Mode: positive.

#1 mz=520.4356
{[57.0704,267] [C4H9+] [144.8632,53] [149.0593,118] [C9H9O2+] [162.8128,59] [177.0545,999] [C10H9O3+] [178.1170,54] [222.9760,58] [402.6999,67]}
Interpretation: C32H58NO4+; most likely C32H54O4 as [M+NH4]+. No structure assigned. Confidence 0.97. RT 604 s.

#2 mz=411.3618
{[95.0857,600] [C7H11+] [109.1012,581] [C8H13+] [111.0805,510] [C7H11O+] [121.1014,126] [C9H13+] [123.1168,450] [C9H15+] [125.0960,379] [C8H13O+] [133.1013,643] [C10H13+] [135.1169,228] [C10H15+] [137.1326,226] [C10H17+] [159.1173,212] [C12H15+] [185.1326,366] [C14H17+] [289.2538,383] [C20H33O+] [393.3517,527] [C29H45+ loss of H2O] [411.3624,999] [C29H47O+ (precursor)]}
Interpretation: The ion is C29H47O+. Confidence 0.99. RT 465 s.

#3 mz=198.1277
{[62.9822,40] [74.0967,290] [91.0543,999] [C7H7+] [97.8876,30] [115.9643,155] [133.9747,38] [156.9875,32] [158.1544,172] [181.1019,47] [C14H13+ loss of NH3] [184.9068,38] [198.1277,124] [C14H16N+ (precursor)]}
Interpretation: The ion is C14H16N+. Likely class: Benzene and substituted derivatives. Confidence 1.00. RT 631 s.

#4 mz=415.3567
{[81.0701,150] [C6H9+] [95.0856,302] [C7H11+] [97.0648,140] [C6H9O+] [109.1013,280] [C8H13+] [111.0805,293] [C7H11O+] [119.0856,341] [C9H11+] [133.1013,153] [C10H13+] [135.1167,156] [C10H15+] [137.0961,201] [C9H13O+] [147.1170,217] [C11H15+] [171.1169,266] [C13H15+] [379.3366,347] [C28H43+ loss of 2 H2O] [397.3466,999] [C28H45O+ loss of H2O] [415.3578,176] [C28H47O2+ (precursor)]}
Interpretation: C28H47O2+; most likely C28H46O2 as [M+H]+. No structure assigned. Likely class: Steroids and steroid derivatives. Confidence 0.88. RT 527 s.

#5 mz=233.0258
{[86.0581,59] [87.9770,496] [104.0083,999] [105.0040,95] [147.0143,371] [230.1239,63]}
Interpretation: Unknown. RT 593 s.

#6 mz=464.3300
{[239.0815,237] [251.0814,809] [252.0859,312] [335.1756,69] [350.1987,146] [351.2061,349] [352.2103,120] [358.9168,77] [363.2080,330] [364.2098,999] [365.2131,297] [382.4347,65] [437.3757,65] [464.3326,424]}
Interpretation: No confident match or formula. RT 594 s.

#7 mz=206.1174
{[58.0656,562] [C3H8N+] [83.0606,102] [115.9641,138] [123.0441,286] [C7H7O2+ loss of C5H9N] [124.0869,161] [148.0870,128] [149.0601,171] [C9H9O2+ loss of C3H7N] [164.1067,61] [C10H14NO+ loss of C2H2O] [165.0911,96] [C10H13O2+ loss of C2H3N] [165.1135,158] [166.0976,61] [189.0907,229] [C12H13O2+ loss of NH3] [190.0973,94] [206.1174,999] [C12H16NO2+ (precursor)]}
Interpretation: The ion is C12H16NO2+. Confidence 0.99. RT 706 s.

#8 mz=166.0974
{[83.0606,60] [C4H7N2+ loss of C4H5NO] [84.9460,21] [102.9564,22] [107.0604,87] [C6H7N2+ loss of C2H5NO] [116.9719,26] [123.0917,23] [124.0870,999] [C6H10N3+ loss of C2H2O] [125.0710,139] [C6H9N2O+ loss of C2H3N] [125.0822,71] [125.0907,27] [142.9669,34] [148.0870,129] [C8H10N3+ loss of H2O] [149.0710,50] [C8H9N2O+ loss of NH3] [166.0975,268] [C8H12N3O+ (precursor)]}
Interpretation: C8H12N3O+; most likely C8H11N3O as [M+H]+. No structure assigned. Confidence 0.88. RT 704 s.
Structure candidates for C8H11N3O [M+H]+, most likely first: N-(2,5-dimethylpyrimidin-4-yl)acetamide, CC(=O)Nc1nc(C)ncc1C (in silico) 9%; CC(=O)Nc1cnc(C)nc1C (in silico) 4%; CC(=O)Nc1nc(C)cnc1C (in silico) 4%; something else 83%

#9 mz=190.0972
{[64.9778,24] [66.0343,18] [C4H4N+] [73.0288,9] [107.0605,137] [C6H7N2+ loss of C4H5NO] [108.0559,11] [C5H6N3+ loss of C5H6O] [108.9043,12] [125.0711,11] [C6H9N2O+ loss of C4H3N] [148.0871,176] [C8H10N3+ loss of C2H2O] [149.0706,28] [C8H9N2O+ loss of C2H3N] [149.0825,37] [149.9308,8] [172.0870,68] [C10H10N3+ loss of H2O] [173.0814,46] [190.0968,999] [C10H12N3O+ (precursor)]}
Interpretation: The ion is C10H12N3O+. Confidence 1.00. RT 706 s.

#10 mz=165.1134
{[61.9799,46] [83.0607,451] [C4H7N2+ loss of C4H6N2] [107.0543,62] [107.0604,378] [C6H7N2+ loss of C2H6N2] [115.9647,307] [116.9720,74] [123.0923,64] [C7H11N2+ loss of CH2N2] [124.0871,999] [C6H10N3+ loss of C2H3N] [125.0720,63] [125.0825,68] [C5H9N4+ loss of C3H4] [133.9742,48] [142.9674,60] [148.0869,811] [C8H10N3+ loss of NH3] [165.1140,755] [C8H13N4+ (precursor)]}
Interpretation: The ion is C8H13N4+. Confidence 1.00. RT 554 s.

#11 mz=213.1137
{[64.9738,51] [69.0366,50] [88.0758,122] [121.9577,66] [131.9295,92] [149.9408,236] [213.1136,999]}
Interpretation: No confident match or formula. RT 523 s.

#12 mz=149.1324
{[80.9480,93] [81.0702,113] [C6H9+ loss of C5H8] [93.0699,999] [C7H9+ loss of C4H8] [107.0855,660] [C8H11+ loss of C3H6] [121.0284,135] [121.1010,444] [C9H13+ loss of C2H4] [122.1039,63] [149.1323,586] [C11H17+ (precursor)]}
Interpretation: The ion is C11H17+. Confidence 1.00. RT 451 s.

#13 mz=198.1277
{[59.0351,31] [62.9824,35] [74.0970,214] [74.9381,61] [91.0543,999] [C7H7+] [100.0760,47] [115.9641,539] [133.9749,206] [139.0561,32] [157.8319,32] [158.1546,77] [198.1279,76] [C14H16N+ (precursor)]}
Interpretation: The ion is C14H16N+. Confidence 0.97. RT 598 s.

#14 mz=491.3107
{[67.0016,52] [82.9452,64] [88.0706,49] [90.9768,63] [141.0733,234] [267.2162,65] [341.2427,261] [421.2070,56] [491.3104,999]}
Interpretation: Not annotated. RT 495 s.

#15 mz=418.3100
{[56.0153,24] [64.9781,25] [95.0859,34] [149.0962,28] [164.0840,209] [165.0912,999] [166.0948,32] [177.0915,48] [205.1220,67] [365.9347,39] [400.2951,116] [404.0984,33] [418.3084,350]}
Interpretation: Not annotated. RT 460 s.

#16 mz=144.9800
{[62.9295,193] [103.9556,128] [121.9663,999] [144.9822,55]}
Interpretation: No annotation. RT 547 s.

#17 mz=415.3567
{[81.0700,157] [C6H9+] [95.0856,303] [C7H11+] [109.1013,329] [C8H13+] [111.0805,290] [C7H11O+] [119.0856,353] [C9H11+] [121.1011,152] [C9H13+] [133.1013,162] [C10H13+] [135.1169,156] [C10H15+] [137.0961,202] [C9H13O+] [147.1169,232] [C11H15+] [171.1169,290] [C13H15+] [379.3362,394] [C28H43+ loss of 2 H2O] [397.3466,999] [C28H45O+ loss of H2O] [415.3570,168] [C28H47O2+ (precursor)]}
Interpretation: C28H47O2+; most likely C28H46O2 as [M+H]+. No structure assigned. Likely class: Steroids and steroid derivatives. Confidence 0.88. RT 442 s.

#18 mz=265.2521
{[67.0546,370] [C5H7+] [69.0702,673] [C5H9+] [81.0701,564] [C6H9+] [83.0857,553] [C6H11+] [95.0856,695] [C7H11+] [97.1013,504] [C7H13+] [107.0857,293] [C8H11+] [109.1014,398] [C8H13+] [111.1169,263] [C8H15+] [121.1013,515] [C9H13+] [135.1168,504] [C10H15+] [149.1327,357] [C11H17+] [247.2421,614] [C18H31+ loss of H2O] [265.2526,999] [C18H33O+ (precursor)]}
Interpretation: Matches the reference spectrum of FA 18:1: C18H34O2, ion [M+H-H2O]+. Compound class: fatty acid. RT 478 s.

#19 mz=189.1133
{[66.0343,11] [C4H4N+] [107.0604,141] [C6H7N2+ loss of C4H6N2] [148.0870,163] [C8H10N3+ loss of C2H3N] [149.0711,11] [172.0869,50] [C10H10N3+ loss of NH3] [189.1137,999] [C10H13N4+ (precursor)]}
Interpretation: The ion is C10H13N4+. Confidence 0.99. RT 707 s.

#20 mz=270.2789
{[57.0704,236] [C4H9+] [67.9711,37] [71.0858,304] [C5H11+] [115.9045,39] [158.1540,387] [C9H20NO+] [270.2791,999] [C17H36NO+ (precursor)]}
Interpretation: C17H36NO+; most likely C17H35NO as [M+H]+. No structure assigned. Confidence 0.97. RT 471 s.
Structure candidates for C17H35NO [M+H]+, most likely first: N,N-bis(2-ethylhexyl)formamide, CCCCC(CC)CN(C=O)CC(CC)CCCC 28%; N,N-dioctylformamide, CCCCCCCCN(C=O)CCCCCCCC 6%; N-octylnonanamide, CCCCCCCCNC(=O)CCCCCCCC 4%; something else 62%

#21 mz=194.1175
{[57.0487,20] [58.0656,210] [C3H8N+] [103.9098,25] [135.0441,559] [C8H7O2+ loss of C3H9N] [148.9769,50] [194.1176,999] [C11H16NO2+ (precursor)]}
Interpretation: C11H16NO2+; most likely C11H15NO2 as [M+H]+. No structure assigned. Confidence 0.90. RT 563 s.
Structure candidates for C11H15NO2 [M+H]+, most likely first: 1,3-Benzodioxolylbutanamine, CCC(N)Cc1ccc2c(c1)OCO2 24%; 3-[[ethyl(methyl)amino]methyl]benzoic acid, CCN(C)Cc1cccc(C(=O)O)c1 5%; something else 71%

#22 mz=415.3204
{[64.9778,37] [69.0703,65] [C5H9+] [81.0701,107] [C6H9+] [83.0858,33] [95.0856,99] [C7H11+] [109.1013,35] [137.0598,999] [C8H9O2+] [147.0802,67] [C10H11O+] [161.0960,108] [C11H13O+] [163.0755,481] [C10H11O2+] [175.1121,76] [C12H15O+] [177.0910,821] [C11H13O2+] [191.1068,478] [C12H15O2+] [415.3227,76] [C27H43O3+ (precursor)]}
Interpretation: The ion is C27H43O3+. Confidence 0.99. RT 477 s.

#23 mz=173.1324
{[72.0812,36] [90.9771,59] [91.0546,38] [C7H7+ loss of C6H10] [100.1123,61] [105.0698,33] [C8H9+ loss of C5H8] [117.0698,38] [C9H9+ loss of C4H8] [118.9676,50] [119.0862,33] [C9H11+ loss of C4H6] [131.0858,486] [C10H11+ loss of C3H6] [131.9294,49] [132.0808,62] [145.1015,54] [C11H13+ loss of C2H4] [149.9412,70] [173.1326,999] [C13H17+ (precursor)]}
Interpretation: The ion is C13H17+. Confidence 0.99. RT 491 s.
Structure candidates for C13H18O [M+H-H2O]+, most likely first: 2-(5,6,7,8-tetrahydronaphthalen-2-yl)propan-2-ol, CC(C)(O)c1ccc2c(c1)CCCC2 33%; 4-(4-propan-2-ylphenyl)but-3-en-2-ol, CC(O)C=Cc1ccc(C(C)C)cc1 9%; 2-methyl-6-propan-2-yl-2,3-dihydro-1H-inden-1-ol, CC(C)c1ccc2c(c1)C(O)C(C)C2 5%; 2-(5,6,7,8-tetrahydronaphthalen-1-yl)propan-2-ol, CC(C)(O)c1cccc2c1CCCC2 4%; something else 49%

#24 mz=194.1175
{[58.0656,134] [C3H8N+] [90.0977,30] [135.0441,453] [C8H7O2+ loss of C3H9N] [194.1178,999] [C11H16NO2+ (precursor)]}
Interpretation: C11H16NO2+; most likely C11H15NO2 as [M+H]+. No structure assigned. Confidence 0.91. RT 593 s.
Structure candidates for C11H15NO2 [M+H]+, most likely first: 1,3-Benzodioxolylbutanamine, CCC(N)Cc1ccc2c(c1)OCO2 13%; CNC(C)Cc1cccc(C(=O)O)c1 (in silico) 7%; 3-[[ethyl(methyl)amino]methyl]benzoic acid, CCN(C)Cc1cccc(C(=O)O)c1 5%; something else 75%

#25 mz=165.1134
{[59.0608,73] [C2H7N2+] [83.0605,512] [C4H7N2+ loss of C4H6N2] [84.9642,53] [107.0605,621] [C6H7N2+ loss of C2H6N2] [115.9643,320] [116.9721,79] [124.0871,999] [C6H10N3+ loss of C2H3N] [125.0825,94] [C5H9N4+ loss of C3H4] [133.9751,92] [142.9669,534] [148.0870,906] [C8H10N3+ loss of NH3] [165.1140,875] [C8H13N4+ (precursor)]}
Interpretation: Best ion formula, uncertain: C8H13N4+. Confidence 0.80. RT 523 s.

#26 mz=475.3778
{[64.9781,57] [81.0701,248] [C6H9+] [93.0701,142] [C7H9+] [95.0856,181] [C7H11+] [107.0855,89] [C8H11+] [109.1014,471] [C8H13+] [119.0854,72] [C9H11+] [121.1013,153] [C9H13+] [123.1169,999] [C9H15+] [135.1168,145] [C10H15+] [147.1172,72] [C11H15+] [149.1326,219] [C11H17+] [291.2320,82] [C19H31O2+] [327.2253,51]}
Interpretation: The ion is C30H51O4+. Confidence 0.98. RT 477 s.

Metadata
Sample origin: Rattus norvegicus
MS platform: Q Exactive
Preparation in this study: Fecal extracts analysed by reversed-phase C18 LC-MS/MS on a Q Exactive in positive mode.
Material: feces
Treatment: prebiotic diet
Setting: chronic disruption of rhythms
Project: ONR Primary - Rat - fecal
Tags: ONR, Stool, metabolomics, sleep, GNPS
